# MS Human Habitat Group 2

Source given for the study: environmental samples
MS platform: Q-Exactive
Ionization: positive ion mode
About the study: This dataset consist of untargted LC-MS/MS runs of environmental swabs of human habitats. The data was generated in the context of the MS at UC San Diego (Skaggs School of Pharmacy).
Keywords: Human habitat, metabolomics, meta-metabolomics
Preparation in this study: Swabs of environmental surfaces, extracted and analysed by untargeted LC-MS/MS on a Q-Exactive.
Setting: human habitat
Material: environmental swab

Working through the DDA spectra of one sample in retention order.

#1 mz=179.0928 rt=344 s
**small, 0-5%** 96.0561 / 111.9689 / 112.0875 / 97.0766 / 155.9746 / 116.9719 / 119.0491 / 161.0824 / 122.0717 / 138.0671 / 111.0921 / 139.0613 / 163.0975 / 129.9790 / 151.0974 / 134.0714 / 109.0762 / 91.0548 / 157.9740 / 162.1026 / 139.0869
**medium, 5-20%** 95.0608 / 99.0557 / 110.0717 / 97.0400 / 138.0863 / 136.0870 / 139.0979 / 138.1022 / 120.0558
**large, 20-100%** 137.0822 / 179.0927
The ion is C8H11N4O+.
Peaks:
- m/z 95.0608 C5H7N2+ loss of C3H4N2O
- m/z 96.0561 C4H6N3+ loss of C4H5NO
- m/z 97.0400 C4H5N2O+ loss of C4H6N2
- m/z 99.0557 C4H7N2O+ loss of C4H4N2
- m/z 110.0717 C5H8N3+ loss of C3H3NO
- m/z 120.0558 C6H6N3+ loss of C2H5NO
- m/z 136.0870 C7H10N3+ loss of HNCO
- m/z 137.0822 C6H9N4+ loss of C2H2O
- m/z 179.0927 C8H11N4O+ (precursor)

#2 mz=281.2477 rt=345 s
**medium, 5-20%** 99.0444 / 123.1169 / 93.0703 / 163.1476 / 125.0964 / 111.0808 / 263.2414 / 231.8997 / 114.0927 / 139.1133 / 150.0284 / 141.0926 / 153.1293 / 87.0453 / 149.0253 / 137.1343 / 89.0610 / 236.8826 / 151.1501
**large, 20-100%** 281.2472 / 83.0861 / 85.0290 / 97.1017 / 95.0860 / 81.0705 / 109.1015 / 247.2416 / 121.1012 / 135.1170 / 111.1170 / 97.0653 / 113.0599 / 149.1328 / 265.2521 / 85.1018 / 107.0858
The ion is C18H33O2+.
Peaks:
- m/z 81.0705 C6H9+
- m/z 83.0861 C6H11+
- m/z 85.0290 C4H5O2+
- m/z 85.1018 C6H13+
- m/z 93.0703 C7H9+
- m/z 95.0860 C7H11+
- m/z 97.0653 C6H9O+
- m/z 97.1017 C7H13+
- m/z 99.0444 C5H7O2+
- m/z 107.0858 C8H11+
- m/z 109.1015 C8H13+
- m/z 111.0808 C7H11O+
- m/z 111.1170 C8H15+
- m/z 113.0599 C6H9O2+
- m/z 121.1012 C9H13+
- m/z 123.1169 C9H15+
- m/z 125.0964 C8H13O+
- m/z 135.1170 C10H15+
- m/z 149.1328 C11H17+
- m/z 163.1476 C12H19+
- m/z 281.2472 C18H33O2+ (precursor)

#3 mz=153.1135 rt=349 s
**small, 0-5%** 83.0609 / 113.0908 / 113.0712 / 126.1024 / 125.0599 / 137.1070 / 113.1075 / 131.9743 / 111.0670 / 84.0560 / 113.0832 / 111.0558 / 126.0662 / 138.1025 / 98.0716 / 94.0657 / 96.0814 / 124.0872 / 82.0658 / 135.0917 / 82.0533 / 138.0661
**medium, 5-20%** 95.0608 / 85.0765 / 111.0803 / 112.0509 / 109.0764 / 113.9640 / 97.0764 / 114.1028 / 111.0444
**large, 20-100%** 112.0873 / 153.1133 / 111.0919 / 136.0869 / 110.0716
The ion is C7H13N4+.
Peaks:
- m/z 83.0609 C4H7N2+ loss of C3H6N2
- m/z 85.0765 C4H9N2+ loss of C3H4N2
- m/z 95.0608 C5H7N2+ loss of C2H6N2
- m/z 97.0764 C5H9N2+ loss of C2H4N2
- m/z 109.0764 C6H9N2+ loss of CH4N2
- m/z 110.0716 C5H8N3+ loss of C2H5N
- m/z 111.0919 C6H11N2+ loss of CH2N2
- m/z 112.0873 C5H10N3+ loss of C2H3N
- m/z 114.1028 C5H12N3+ loss of C2HN
- m/z 136.0869 C7H10N3+ loss of NH3
- m/z 153.1133 C7H13N4+ (precursor)

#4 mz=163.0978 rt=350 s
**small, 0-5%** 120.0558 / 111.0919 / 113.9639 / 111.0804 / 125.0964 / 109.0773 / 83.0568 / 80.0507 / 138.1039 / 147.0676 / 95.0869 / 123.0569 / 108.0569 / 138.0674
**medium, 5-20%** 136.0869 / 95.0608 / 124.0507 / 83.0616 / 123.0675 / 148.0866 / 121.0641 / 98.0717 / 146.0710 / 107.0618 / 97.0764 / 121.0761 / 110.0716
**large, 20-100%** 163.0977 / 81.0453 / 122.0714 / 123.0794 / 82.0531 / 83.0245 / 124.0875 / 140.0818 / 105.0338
The ion is C8H11N4+.
Peaks:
- m/z 81.0453 C4H5N2+ loss of C4H6N2
- m/z 83.0616 C4H7N2+ loss of C4H4N2
- m/z 95.0608 C5H7N2+ loss of C3H4N2
- m/z 97.0764 C5H9N2+ loss of C3H2N2
- m/z 98.0717 C4H8N3+ loss of C4H3N
- m/z 110.0716 C5H8N3+ loss of C3H3N
- m/z 120.0558 C6H6N3+ loss of C2H5N
- m/z 121.0641 C6H7N3+•
- m/z 121.0761 C7H9N2+ loss of CH2N2
- m/z 122.0714 C6H8N3+ loss of C2H3N
- m/z 123.0675 C5H7N4+ loss of C3H4
- m/z 123.0794 C6H9N3+•
- m/z 124.0875 C6H10N3+ loss of C2HN
- m/z 136.0869 C7H10N3+ loss of HCN
- m/z 146.0710 C8H8N3+ loss of NH3
- m/z 163.0977 C8H11N4+ (precursor)

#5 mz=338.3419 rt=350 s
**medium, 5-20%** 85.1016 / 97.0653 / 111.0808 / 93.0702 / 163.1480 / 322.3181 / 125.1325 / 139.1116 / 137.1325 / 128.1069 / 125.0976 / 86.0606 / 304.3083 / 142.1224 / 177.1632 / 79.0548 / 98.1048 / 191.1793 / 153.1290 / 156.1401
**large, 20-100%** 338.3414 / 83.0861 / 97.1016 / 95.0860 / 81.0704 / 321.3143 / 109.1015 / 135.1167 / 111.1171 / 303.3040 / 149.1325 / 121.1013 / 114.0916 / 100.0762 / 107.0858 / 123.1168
The ion is C22H44NO+.
Peaks:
- m/z 79.0548 C6H7+
- m/z 81.0704 C6H9+
- m/z 83.0861 C6H11+
- m/z 85.1016 C6H13+
- m/z 86.0606 C4H8NO+
- m/z 93.0702 C7H9+
- m/z 95.0860 C7H11+
- m/z 97.0653 C6H9O+
- m/z 97.1016 C7H13+
- m/z 100.0762 C5H10NO+
- m/z 107.0858 C8H11+
- m/z 109.1015 C8H13+
- m/z 111.0808 C7H11O+
- m/z 111.1171 C8H15+
- m/z 114.0916 C6H12NO+
- m/z 121.1013 C9H13+
- m/z 123.1168 C9H15+
- m/z 125.1325 C9H17+
- m/z 128.1069 C7H14NO+
- m/z 135.1167 C10H15+
- m/z 137.1325 C10H17+
- m/z 139.1116 C9H15O+
- m/z 142.1224 C8H16NO+
- m/z 149.1325 C11H17+
- m/z 163.1480 C12H19+
- m/z 338.3414 C22H44NO+ (precursor)

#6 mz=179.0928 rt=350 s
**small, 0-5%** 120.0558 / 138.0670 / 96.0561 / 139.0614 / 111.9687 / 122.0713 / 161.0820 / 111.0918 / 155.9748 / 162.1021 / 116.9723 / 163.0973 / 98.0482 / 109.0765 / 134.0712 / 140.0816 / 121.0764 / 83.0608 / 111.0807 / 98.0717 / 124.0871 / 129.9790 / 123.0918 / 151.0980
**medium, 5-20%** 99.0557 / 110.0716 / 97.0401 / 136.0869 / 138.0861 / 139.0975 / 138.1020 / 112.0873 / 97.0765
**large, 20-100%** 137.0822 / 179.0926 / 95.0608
The ion is C8H11N4O+.
Peaks:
- m/z 95.0608 C5H7N2+ loss of C3H4N2O
- m/z 96.0561 C4H6N3+ loss of C4H5NO
- m/z 97.0401 C4H5N2O+ loss of C4H6N2
- m/z 97.0765 C5H9N2+ loss of C3H2N2O
- m/z 99.0557 C4H7N2O+ loss of C4H4N2
- m/z 110.0716 C5H8N3+ loss of C3H3NO
- m/z 112.0873 C5H10N3+ loss of C3HNO
- m/z 120.0558 C6H6N3+ loss of C2H5NO
- m/z 136.0869 C7H10N3+ loss of HNCO
- m/z 137.0822 C6H9N4+ loss of C2H2O
- m/z 138.0670 C6H8N3O+ loss of C2H3N
- m/z 139.0614 C5H7N4O+ loss of C3H4
- m/z 179.0926 C8H11N4O+ (precursor)

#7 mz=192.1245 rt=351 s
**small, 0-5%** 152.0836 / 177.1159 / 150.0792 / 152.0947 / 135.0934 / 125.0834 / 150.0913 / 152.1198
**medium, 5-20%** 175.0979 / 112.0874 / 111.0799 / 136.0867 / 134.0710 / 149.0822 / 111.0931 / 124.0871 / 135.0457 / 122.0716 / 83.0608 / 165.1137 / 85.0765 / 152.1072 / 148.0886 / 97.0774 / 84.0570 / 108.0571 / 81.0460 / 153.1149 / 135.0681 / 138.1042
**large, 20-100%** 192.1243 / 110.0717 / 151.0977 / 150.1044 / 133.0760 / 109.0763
The ion is C9H14N5+.
Peaks:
- m/z 83.0608 C4H7N2+
- m/z 85.0765 C4H9N2+
- m/z 109.0763 C6H9N2+ loss of C3H5N3
- m/z 110.0717 C5H8N3+ loss of C4H6N2
- m/z 112.0874 C5H10N3+ loss of C4H4N2
- m/z 122.0716 C6H8N3+ loss of C3H6N2
- m/z 124.0871 C6H10N3+ loss of C3H4N2
- m/z 125.0834 C5H9N4+ loss of C4H5N
- m/z 133.0760 C8H9N2+ loss of CH5N3
- m/z 134.0710 C7H8N3+ loss of C2H6N2
- m/z 136.0867 C7H10N3+ loss of C2H4N2
- m/z 149.0822 C7H9N4+ loss of C2H5N
- m/z 151.0977 C7H11N4+ loss of C2H3N
- m/z 165.1137 C8H13N4+ loss of HCN
- m/z 175.0979 C9H11N4+ loss of NH3
- m/z 192.1243 C9H14N5+ (precursor)

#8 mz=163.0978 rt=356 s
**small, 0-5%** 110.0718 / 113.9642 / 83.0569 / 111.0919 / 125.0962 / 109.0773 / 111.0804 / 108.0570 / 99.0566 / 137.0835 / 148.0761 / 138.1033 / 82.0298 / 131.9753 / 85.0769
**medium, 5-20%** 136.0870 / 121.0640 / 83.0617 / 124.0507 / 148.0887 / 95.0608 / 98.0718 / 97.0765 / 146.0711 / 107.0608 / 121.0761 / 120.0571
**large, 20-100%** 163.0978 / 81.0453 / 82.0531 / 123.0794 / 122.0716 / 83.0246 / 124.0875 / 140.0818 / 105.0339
The ion is C8H11N4+.
Peaks:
- m/z 81.0453 C4H5N2+ loss of C4H6N2
- m/z 95.0608 C5H7N2+ loss of C3H4N2
- m/z 97.0765 C5H9N2+ loss of C3H2N2
- m/z 98.0718 C4H8N3+ loss of C4H3N
- m/z 107.0608 C6H7N2+ loss of C2H4N2
- m/z 110.0718 C5H8N3+ loss of C3H3N
- m/z 121.0640 C6H7N3+•
- m/z 121.0761 C7H9N2+ loss of CH2N2
- m/z 122.0716 C6H8N3+ loss of C2H3N
- m/z 123.0794 C6H9N3+•
- m/z 124.0875 C6H10N3+ loss of C2HN
- m/z 136.0870 C7H10N3+ loss of HCN
- m/z 146.0711 C8H8N3+ loss of NH3
- m/z 163.0978 C8H11N4+ (precursor)

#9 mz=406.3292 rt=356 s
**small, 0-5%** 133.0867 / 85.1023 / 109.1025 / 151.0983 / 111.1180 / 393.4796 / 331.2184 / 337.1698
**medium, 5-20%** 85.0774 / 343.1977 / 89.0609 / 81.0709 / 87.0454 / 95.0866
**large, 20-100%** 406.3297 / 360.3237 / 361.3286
C23H45NNaO3+; most likely C23H45NO3 as [M+Na]+. No structure assigned. Another ion of the same compound would help confirm this.
Peaks:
- m/z 81.0709 C6H9+
- m/z 85.1023 C6H13+
- m/z 95.0866 C7H11+
- m/z 111.1180 C8H15+
- m/z 360.3237 C22H43NNaO+ loss of CH2O2
- m/z 406.3297 C23H45NNaO3+ (precursor)

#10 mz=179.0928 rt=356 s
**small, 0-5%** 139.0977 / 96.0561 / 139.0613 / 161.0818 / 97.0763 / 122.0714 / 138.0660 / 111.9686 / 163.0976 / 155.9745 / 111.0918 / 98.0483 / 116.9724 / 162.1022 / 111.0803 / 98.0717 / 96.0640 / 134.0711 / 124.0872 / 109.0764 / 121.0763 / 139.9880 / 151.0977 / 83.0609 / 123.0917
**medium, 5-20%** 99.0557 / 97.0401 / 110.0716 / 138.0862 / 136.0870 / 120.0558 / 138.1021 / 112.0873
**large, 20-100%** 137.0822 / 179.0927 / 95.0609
The ion is C8H11N4O+.
Peaks:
- m/z 95.0609 C5H7N2+ loss of C3H4N2O
- m/z 96.0561 C4H6N3+ loss of C4H5NO
- m/z 97.0401 C4H5N2O+ loss of C4H6N2
- m/z 99.0557 C4H7N2O+ loss of C4H4N2
- m/z 110.0716 C5H8N3+ loss of C3H3NO
- m/z 112.0873 C5H10N3+ loss of C3HNO
- m/z 120.0558 C6H6N3+ loss of C2H5NO
- m/z 136.0870 C7H10N3+ loss of HNCO
- m/z 137.0822 C6H9N4+ loss of C2H2O
- m/z 139.0613 C5H7N4O+ loss of C3H4
- m/z 161.0818 C8H9N4+ loss of H2O
- m/z 179.0927 C8H11N4O+ (precursor)

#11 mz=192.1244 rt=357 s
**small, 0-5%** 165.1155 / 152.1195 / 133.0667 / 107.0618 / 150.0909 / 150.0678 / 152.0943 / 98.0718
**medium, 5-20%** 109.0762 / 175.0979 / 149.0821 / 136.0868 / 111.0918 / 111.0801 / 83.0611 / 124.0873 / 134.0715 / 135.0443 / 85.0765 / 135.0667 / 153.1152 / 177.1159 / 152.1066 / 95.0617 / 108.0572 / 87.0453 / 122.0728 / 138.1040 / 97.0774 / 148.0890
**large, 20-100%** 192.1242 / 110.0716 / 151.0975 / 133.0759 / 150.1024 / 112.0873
The ion is C9H14N5+.
Peaks:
- m/z 83.0611 C4H7N2+
- m/z 85.0765 C4H9N2+
- m/z 98.0718 C4H8N3+ loss of C5H6N2
- m/z 109.0762 C6H9N2+ loss of C3H5N3
- m/z 110.0716 C5H8N3+ loss of C4H6N2
- m/z 111.0918 C6H11N2+ loss of C3H3N3
- m/z 112.0873 C5H10N3+ loss of C4H4N2
- m/z 124.0873 C6H10N3+ loss of C3H4N2
- m/z 133.0759 C8H9N2+ loss of CH5N3
- m/z 134.0715 C7H8N3+ loss of C2H6N2
- m/z 135.0667 C6H7N4+ loss of C3H7N
- m/z 136.0868 C7H10N3+ loss of C2H4N2
- m/z 149.0821 C7H9N4+ loss of C2H5N
- m/z 150.1024 C8H12N3+ loss of CH2N2
- m/z 151.0975 C7H11N4+ loss of C2H3N
- m/z 152.0943 C6H10N5+ loss of C3H4
- m/z 152.1066 C7H12N4+•
- m/z 152.1195 C8H14N3+ loss of CN2
- m/z 175.0979 C9H11N4+ loss of NH3
- m/z 192.1242 C9H14N5+ (precursor)

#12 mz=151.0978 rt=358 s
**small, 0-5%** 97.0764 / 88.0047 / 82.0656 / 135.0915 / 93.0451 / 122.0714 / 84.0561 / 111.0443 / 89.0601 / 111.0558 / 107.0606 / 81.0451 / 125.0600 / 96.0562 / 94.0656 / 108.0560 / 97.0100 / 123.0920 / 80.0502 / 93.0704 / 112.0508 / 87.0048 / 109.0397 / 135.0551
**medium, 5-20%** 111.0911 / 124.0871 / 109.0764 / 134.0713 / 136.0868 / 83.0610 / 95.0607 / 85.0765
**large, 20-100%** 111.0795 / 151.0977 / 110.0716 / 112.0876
The ion is C7H11N4+. Possibly an in-source product of 11.
Peaks:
- m/z 82.0656 C5H8N+ loss of C2H3N3
- m/z 83.0610 C4H7N2+ loss of C3H4N2
- m/z 85.0765 C4H9N2+ loss of C3H2N2
- m/z 95.0607 C5H7N2+ loss of C2H4N2
- m/z 97.0764 C5H9N2+ loss of C2H2N2
- m/z 109.0764 C6H9N2+ loss of CH2N2
- m/z 110.0716 C5H8N3+ loss of C2H3N
- m/z 111.0911 C6H11N2+ loss of CN2
- m/z 112.0876 C5H10N3+ loss of C2HN
- m/z 124.0871 C6H10N3+ loss of HCN
- m/z 134.0713 C7H8N3+ loss of NH3
- m/z 151.0977 C7H11N4+ (precursor)

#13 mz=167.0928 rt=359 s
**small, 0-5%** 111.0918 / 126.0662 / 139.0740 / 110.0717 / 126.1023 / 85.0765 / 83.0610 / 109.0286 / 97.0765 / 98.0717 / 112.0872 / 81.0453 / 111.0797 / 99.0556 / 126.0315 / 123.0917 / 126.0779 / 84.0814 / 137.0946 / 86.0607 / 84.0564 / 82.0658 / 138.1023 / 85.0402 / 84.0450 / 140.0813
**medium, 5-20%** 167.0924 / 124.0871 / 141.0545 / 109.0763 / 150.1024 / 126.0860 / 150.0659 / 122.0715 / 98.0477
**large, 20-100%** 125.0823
The ion is C7H11N4O+.
Peaks:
- m/z 109.0763 C6H9N2+ loss of CH2N2O
- m/z 111.0918 C6H11N2+ loss of CN2O
- m/z 122.0715 C6H8N3+ loss of CH3NO
- m/z 124.0871 C6H10N3+ loss of HNCO
- m/z 125.0823 C5H9N4+ loss of C2H2O
- m/z 126.0662 C5H8N3O+ loss of C2H3N
- m/z 150.0659 C7H8N3O+ loss of NH3
- m/z 167.0924 C7H11N4O+ (precursor)

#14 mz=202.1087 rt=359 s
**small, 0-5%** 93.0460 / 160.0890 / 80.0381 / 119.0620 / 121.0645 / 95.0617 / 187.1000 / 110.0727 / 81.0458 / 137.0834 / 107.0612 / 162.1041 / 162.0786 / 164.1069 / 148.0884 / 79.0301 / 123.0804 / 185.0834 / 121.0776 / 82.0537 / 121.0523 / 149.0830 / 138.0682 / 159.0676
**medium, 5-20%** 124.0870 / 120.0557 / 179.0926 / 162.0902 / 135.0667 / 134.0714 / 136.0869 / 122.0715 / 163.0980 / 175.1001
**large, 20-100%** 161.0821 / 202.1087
The ion is C10H12N5+.
Peaks:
- m/z 120.0557 C6H6N3+ loss of C4H6N2
- m/z 122.0715 C6H8N3+ loss of C4H4N2
- m/z 124.0870 C6H10N3+ loss of C4H2N2
- m/z 134.0714 C7H8N3+ loss of C3H4N2
- m/z 135.0667 C6H7N4+ loss of C4H5N
- m/z 136.0869 C7H10N3+ loss of C3H2N2
- m/z 161.0821 C8H9N4+ loss of C2H3N
- m/z 162.0902 C8H10N4+•
- m/z 163.0980 C8H11N4+ loss of C2HN
- m/z 202.1087 C10H12N5+ (precursor)

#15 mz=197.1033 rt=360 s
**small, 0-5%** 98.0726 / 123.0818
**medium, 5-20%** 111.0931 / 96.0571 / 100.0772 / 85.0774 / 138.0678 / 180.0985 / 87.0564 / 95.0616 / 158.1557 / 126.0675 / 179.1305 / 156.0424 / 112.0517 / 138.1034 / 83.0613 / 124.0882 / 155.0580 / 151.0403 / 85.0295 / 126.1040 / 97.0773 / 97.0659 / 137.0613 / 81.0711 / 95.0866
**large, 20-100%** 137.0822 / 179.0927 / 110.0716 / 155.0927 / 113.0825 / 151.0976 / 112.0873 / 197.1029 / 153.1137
C8H13N4O2+; most likely C8H12N4O2 as [M+H]+. No structure assigned.
Peaks:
- m/z 83.0613 C4H7N2+
- m/z 85.0295 C4H5O2+
- m/z 87.0564 C3H7N2O+
- m/z 95.0616 C5H7N2+
- m/z 97.0659 C6H9O+
- m/z 97.0773 C5H9N2+
- m/z 110.0716 C5H8N3+ loss of C3H5NO2
- m/z 112.0517 C4H6N3O+ loss of C4H7NO
- m/z 112.0873 C5H10N3+ loss of C3H3NO2
- m/z 113.0825 C4H9N4+ loss of C4H4O2
- m/z 137.0822 C6H9N4+ loss of C2H4O2
- m/z 138.1034 C7H12N3+ loss of CHNO2
- m/z 151.0976 C7H11N4+ loss of CH2O2
- m/z 153.1137 C7H13N4+ loss of CO2
- m/z 155.0927 C6H11N4O+ loss of C2H2O
- m/z 179.0927 C8H11N4O+ loss of H2O
- m/z 197.1029 C8H13N4O2+ (precursor)

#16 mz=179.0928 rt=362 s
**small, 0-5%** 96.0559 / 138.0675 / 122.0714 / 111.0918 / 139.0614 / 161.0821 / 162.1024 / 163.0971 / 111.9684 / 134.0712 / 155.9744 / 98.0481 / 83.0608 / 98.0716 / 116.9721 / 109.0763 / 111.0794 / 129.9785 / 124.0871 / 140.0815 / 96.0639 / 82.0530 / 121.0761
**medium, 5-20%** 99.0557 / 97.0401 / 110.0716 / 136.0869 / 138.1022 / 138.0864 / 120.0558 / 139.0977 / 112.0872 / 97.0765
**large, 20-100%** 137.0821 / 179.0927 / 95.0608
The ion is C8H11N4O+.
Peaks:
- m/z 95.0608 C5H7N2+ loss of C3H4N2O
- m/z 96.0559 C4H6N3+ loss of C4H5NO
- m/z 97.0401 C4H5N2O+ loss of C4H6N2
- m/z 97.0765 C5H9N2+ loss of C3H2N2O
- m/z 99.0557 C4H7N2O+ loss of C4H4N2
- m/z 110.0716 C5H8N3+ loss of C3H3NO
- m/z 112.0872 C5H10N3+ loss of C3HNO
- m/z 120.0558 C6H6N3+ loss of C2H5NO
- m/z 136.0869 C7H10N3+ loss of HNCO
- m/z 137.0821 C6H9N4+ loss of C2H2O
- m/z 179.0927 C8H11N4O+ (precursor)

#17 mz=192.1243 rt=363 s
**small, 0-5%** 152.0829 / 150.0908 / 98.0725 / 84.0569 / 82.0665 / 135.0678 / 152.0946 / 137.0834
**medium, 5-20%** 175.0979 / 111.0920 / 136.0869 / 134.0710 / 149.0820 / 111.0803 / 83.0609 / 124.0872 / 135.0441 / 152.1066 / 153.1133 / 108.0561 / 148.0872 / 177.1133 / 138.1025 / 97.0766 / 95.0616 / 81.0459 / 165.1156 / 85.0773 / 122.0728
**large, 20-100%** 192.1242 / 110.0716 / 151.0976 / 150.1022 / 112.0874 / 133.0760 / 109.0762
The ion is C9H14N5+.
Peaks:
- m/z 81.0459 C4H5N2+
- m/z 83.0609 C4H7N2+
- m/z 95.0616 C5H7N2+ loss of C4H7N3
- m/z 97.0766 C5H9N2+ loss of C4H5N3
- m/z 98.0725 C4H8N3+ loss of C5H6N2
- m/z 108.0561 C5H6N3+ loss of C4H8N2
- m/z 109.0762 C6H9N2+ loss of C3H5N3
- m/z 110.0716 C5H8N3+ loss of C4H6N2
- m/z 111.0920 C6H11N2+ loss of C3H3N3
- m/z 112.0874 C5H10N3+ loss of C4H4N2
- m/z 124.0872 C6H10N3+ loss of C3H4N2
- m/z 133.0760 C8H9N2+ loss of CH5N3
- m/z 134.0710 C7H8N3+ loss of C2H6N2
- m/z 135.0678 C6H7N4+ loss of C3H7N
- m/z 136.0869 C7H10N3+ loss of C2H4N2
- m/z 137.0834 C6H9N4+ loss of C3H5N
- m/z 138.1025 C7H12N3+ loss of C2H2N2
- m/z 148.0872 C8H10N3+ loss of CH4N2
- m/z 149.0820 C7H9N4+ loss of C2H5N
- m/z 150.1022 C8H12N3+ loss of CH2N2
- m/z 151.0976 C7H11N4+ loss of C2H3N
- m/z 152.1066 C7H12N4+•
- m/z 153.1133 C7H13N4+ loss of C2HN
- m/z 175.0979 C9H11N4+ loss of NH3
- m/z 192.1242 C9H14N5+ (precursor)

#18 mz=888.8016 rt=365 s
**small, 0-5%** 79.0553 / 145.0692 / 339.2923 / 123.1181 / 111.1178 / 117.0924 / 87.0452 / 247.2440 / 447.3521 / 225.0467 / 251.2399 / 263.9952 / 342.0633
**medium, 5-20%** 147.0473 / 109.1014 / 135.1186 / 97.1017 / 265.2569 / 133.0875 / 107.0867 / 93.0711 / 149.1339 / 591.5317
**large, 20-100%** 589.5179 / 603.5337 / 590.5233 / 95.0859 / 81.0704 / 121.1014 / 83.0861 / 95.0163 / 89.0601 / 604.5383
Level 3: TG 53:3 | C56H102O6 | [M+NH4]+.
Peaks:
- m/z 79.0553 C6H7+
- m/z 81.0704 C6H9+
- m/z 83.0861 C6H11+
- m/z 93.0711 C7H9+
- m/z 95.0859 C7H11+
- m/z 97.1017 C7H13+
- m/z 107.0867 C8H11+
- m/z 109.1014 C8H13+
- m/z 121.1014 C9H13+
